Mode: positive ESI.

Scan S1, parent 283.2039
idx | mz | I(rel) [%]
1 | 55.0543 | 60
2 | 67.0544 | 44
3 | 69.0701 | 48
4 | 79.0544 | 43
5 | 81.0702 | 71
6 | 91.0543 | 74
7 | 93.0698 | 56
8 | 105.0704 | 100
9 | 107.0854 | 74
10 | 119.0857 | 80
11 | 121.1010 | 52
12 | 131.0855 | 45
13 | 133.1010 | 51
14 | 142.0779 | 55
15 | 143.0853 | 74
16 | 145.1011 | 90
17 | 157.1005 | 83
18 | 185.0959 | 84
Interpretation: The ion is C20H27O+. Confidence 0.91. tR 9.6 min.
Peak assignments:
55.0543 C4H7+
67.0544 C5H7+
69.0701 C5H9+
79.0544 C6H7+
81.0702 C6H9+
91.0543 C7H7+ loss of C13H20O
93.0698 C7H9+ loss of C13H18O
105.0704 C8H9+ loss of C12H18O
107.0854 C8H11+ loss of C12H16O
119.0857 C9H11+ loss of C11H16O
131.0855 C10H11+ loss of C10H16O
133.1010 C10H13+ loss of C10H14O
142.0779 C11H10+•
143.0853 C11H11+ loss of C9H16O
145.1011 C11H13+ loss of C9H14O
157.1005 C12H13+ loss of C8H14O
185.0959 C13H13O+ loss of C7H14

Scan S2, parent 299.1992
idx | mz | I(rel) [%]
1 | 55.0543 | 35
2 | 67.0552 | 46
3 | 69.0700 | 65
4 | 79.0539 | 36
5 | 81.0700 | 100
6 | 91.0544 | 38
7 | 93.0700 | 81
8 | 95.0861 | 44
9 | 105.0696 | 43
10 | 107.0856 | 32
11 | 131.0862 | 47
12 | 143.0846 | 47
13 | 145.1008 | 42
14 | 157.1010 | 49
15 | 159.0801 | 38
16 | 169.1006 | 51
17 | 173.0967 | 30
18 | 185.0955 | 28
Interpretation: The ion is C20H27O2+. Confidence 1.00. tR 9.5 min.
Peak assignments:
55.0543 C4H7+
67.0552 C5H7+
69.0700 C5H9+
79.0539 C6H7+
81.0700 C6H9+
91.0544 C7H7+
93.0700 C7H9+
95.0861 C7H11+
105.0696 C8H9+ loss of C12H18O2
107.0856 C8H11+ loss of C12H16O2
131.0862 C10H11+ loss of C10H16O2
143.0846 C11H11+ loss of C9H16O2
145.1008 C11H13+ loss of C9H14O2
157.1010 C12H13+ loss of C8H14O2
159.0801 C11H11O+ loss of C9H16O
169.1006 C13H13+ loss of C7H14O2
173.0967 C12H13O+ loss of C8H14O
185.0955 C13H13O+ loss of C7H14O

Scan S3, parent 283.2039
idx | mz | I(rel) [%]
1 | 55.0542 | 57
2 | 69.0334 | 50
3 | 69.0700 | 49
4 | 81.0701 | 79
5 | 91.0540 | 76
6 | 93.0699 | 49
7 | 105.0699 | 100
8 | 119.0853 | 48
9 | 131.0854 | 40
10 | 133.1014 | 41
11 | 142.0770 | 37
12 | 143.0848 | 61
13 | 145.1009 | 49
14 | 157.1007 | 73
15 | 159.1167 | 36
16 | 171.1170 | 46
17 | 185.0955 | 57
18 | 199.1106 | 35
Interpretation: The ion is C20H27O+. Confidence 0.91. tR 9.5 min.
Peak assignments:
55.0542 C4H7+
69.0334 C4H5O+
69.0700 C5H9+
81.0701 C6H9+
91.0540 C7H7+ loss of C13H20O
93.0699 C7H9+ loss of C13H18O
105.0699 C8H9+ loss of C12H18O
119.0853 C9H11+ loss of C11H16O
131.0854 C10H11+ loss of C10H16O
133.1014 C10H13+ loss of C10H14O
142.0770 C11H10+•
143.0848 C11H11+ loss of C9H16O
145.1009 C11H13+ loss of C9H14O
157.1007 C12H13+ loss of C8H14O
159.1167 C12H15+ loss of C8H12O
171.1170 C13H15+ loss of C7H12O
185.0955 C13H13O+ loss of C7H14

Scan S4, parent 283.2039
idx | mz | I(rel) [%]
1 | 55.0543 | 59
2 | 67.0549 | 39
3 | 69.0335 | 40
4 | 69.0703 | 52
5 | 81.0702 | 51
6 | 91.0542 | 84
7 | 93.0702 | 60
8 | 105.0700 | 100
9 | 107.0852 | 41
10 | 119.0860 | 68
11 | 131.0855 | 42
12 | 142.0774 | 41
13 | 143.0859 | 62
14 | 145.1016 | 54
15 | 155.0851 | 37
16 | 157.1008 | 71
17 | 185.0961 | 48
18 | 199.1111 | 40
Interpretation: The ion is C20H27O+. Confidence 0.91. tR 9.6 min.
Peak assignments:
55.0543 C4H7+
67.0549 C5H7+
69.0335 C4H5O+
69.0703 C5H9+
81.0702 C6H9+
91.0542 C7H7+ loss of C13H20O
93.0702 C7H9+ loss of C13H18O
105.0700 C8H9+ loss of C12H18O
107.0852 C8H11+ loss of C12H16O
119.0860 C9H11+ loss of C11H16O
131.0855 C10H11+ loss of C10H16O
142.0774 C11H10+•
143.0859 C11H11+ loss of C9H16O
145.1016 C11H13+ loss of C9H14O
155.0851 C12H11+ loss of C8H16O
157.1008 C12H13+ loss of C8H14O
185.0961 C13H13O+ loss of C7H14
199.1111 C14H15O+ loss of C6H12

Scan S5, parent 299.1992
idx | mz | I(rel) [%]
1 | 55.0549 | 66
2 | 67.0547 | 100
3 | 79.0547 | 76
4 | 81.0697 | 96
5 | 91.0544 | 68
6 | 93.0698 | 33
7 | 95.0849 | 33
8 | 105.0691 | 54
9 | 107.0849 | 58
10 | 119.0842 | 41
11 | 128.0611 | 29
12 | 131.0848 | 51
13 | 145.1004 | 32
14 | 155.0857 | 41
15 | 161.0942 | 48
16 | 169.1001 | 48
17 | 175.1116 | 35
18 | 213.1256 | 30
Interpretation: The ion is C20H27O2+. Confidence 1.00. tR 9.6 min.
Peak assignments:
55.0549 C4H7+
67.0547 C5H7+
79.0547 C6H7+
81.0697 C6H9+
91.0544 C7H7+
93.0698 C7H9+
95.0849 C7H11+
105.0691 C8H9+ loss of C12H18O2
107.0849 C8H11+ loss of C12H16O2
131.0848 C10H11+ loss of C10H16O2
145.1004 C11H13+ loss of C9H14O2
155.0857 C12H11+ loss of C8H16O2
175.1116 C12H15O+ loss of C8H12O

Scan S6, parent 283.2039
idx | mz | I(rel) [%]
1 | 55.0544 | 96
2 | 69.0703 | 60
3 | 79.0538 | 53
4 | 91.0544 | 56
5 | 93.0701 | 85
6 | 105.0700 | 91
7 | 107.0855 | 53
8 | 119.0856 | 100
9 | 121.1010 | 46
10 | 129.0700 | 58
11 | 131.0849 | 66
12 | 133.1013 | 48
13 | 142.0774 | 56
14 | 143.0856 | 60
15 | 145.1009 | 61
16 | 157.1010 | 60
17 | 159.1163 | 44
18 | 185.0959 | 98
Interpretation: The ion is C20H27O+. Confidence 0.91. tR 9.5 min.
Peak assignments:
55.0544 C4H7+
69.0703 C5H9+
79.0538 C6H7+
91.0544 C7H7+ loss of C13H20O
93.0701 C7H9+ loss of C13H18O
105.0700 C8H9+ loss of C12H18O
107.0855 C8H11+ loss of C12H16O
119.0856 C9H11+ loss of C11H16O
129.0700 C10H9+ loss of C10H18O
131.0849 C10H11+ loss of C10H16O
133.1013 C10H13+ loss of C10H14O
142.0774 C11H10+•
143.0856 C11H11+ loss of C9H16O
145.1009 C11H13+ loss of C9H14O
157.1010 C12H13+ loss of C8H14O
159.1163 C12H15+ loss of C8H12O
185.0959 C13H13O+ loss of C7H14

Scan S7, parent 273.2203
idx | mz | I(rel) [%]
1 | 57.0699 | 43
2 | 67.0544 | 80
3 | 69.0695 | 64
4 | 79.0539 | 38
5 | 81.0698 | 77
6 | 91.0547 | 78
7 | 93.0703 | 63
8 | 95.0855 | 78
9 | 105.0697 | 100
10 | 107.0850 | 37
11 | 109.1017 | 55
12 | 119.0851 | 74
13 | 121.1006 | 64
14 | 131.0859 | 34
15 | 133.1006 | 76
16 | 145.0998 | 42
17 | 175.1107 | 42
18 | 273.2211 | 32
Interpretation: The ion is C19H29O+. Confidence 1.00. tR 9.6 min.
Peak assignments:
57.0699 C4H9+
67.0544 C5H7+
69.0695 C5H9+
79.0539 C6H7+ loss of C13H22O
81.0698 C6H9+ loss of C13H20O
91.0547 C7H7+ loss of C12H22O
93.0703 C7H9+ loss of C12H20O
95.0855 C7H11+ loss of C12H18O
105.0697 C8H9+ loss of C11H20O
107.0850 C8H11+ loss of C11H18O
109.1017 C8H13+ loss of C11H16O
119.0851 C9H11+ loss of C10H18O
131.0859 C10H11+ loss of C9H18O
133.1006 C10H13+ loss of C9H16O
273.2211 C19H29O+ (precursor)

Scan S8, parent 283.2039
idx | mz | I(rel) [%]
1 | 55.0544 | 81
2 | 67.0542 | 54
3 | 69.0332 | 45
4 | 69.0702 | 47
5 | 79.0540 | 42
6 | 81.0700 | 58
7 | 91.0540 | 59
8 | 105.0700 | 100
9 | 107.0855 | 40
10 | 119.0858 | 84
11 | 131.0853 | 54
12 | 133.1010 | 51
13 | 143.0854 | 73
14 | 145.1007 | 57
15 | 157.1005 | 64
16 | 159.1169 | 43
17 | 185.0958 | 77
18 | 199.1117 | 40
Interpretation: The ion is C20H27O+. Confidence 0.91. tR 9.6 min.
Peak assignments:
55.0544 C4H7+
67.0542 C5H7+
69.0332 C4H5O+
69.0702 C5H9+
79.0540 C6H7+
81.0700 C6H9+
91.0540 C7H7+ loss of C13H20O
105.0700 C8H9+ loss of C12H18O
107.0855 C8H11+ loss of C12H16O
119.0858 C9H11+ loss of C11H16O
131.0853 C10H11+ loss of C10H16O
133.1010 C10H13+ loss of C10H14O
143.0854 C11H11+ loss of C9H16O
145.1007 C11H13+ loss of C9H14O
157.1005 C12H13+ loss of C8H14O
159.1169 C12H15+ loss of C8H12O
185.0958 C13H13O+ loss of C7H14
199.1117 C14H15O+ loss of C6H12

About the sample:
Organism or sample type: Sandwithia guyanensis
Mass spectrometer: 6520 Quadrupole Time-of-Flight LC/MS
Preparation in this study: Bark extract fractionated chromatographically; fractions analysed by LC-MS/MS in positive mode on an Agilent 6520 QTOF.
Run details: fraction: F6; material: bark
Data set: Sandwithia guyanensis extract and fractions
Tags: Sandwithia, Euphorbiaceae
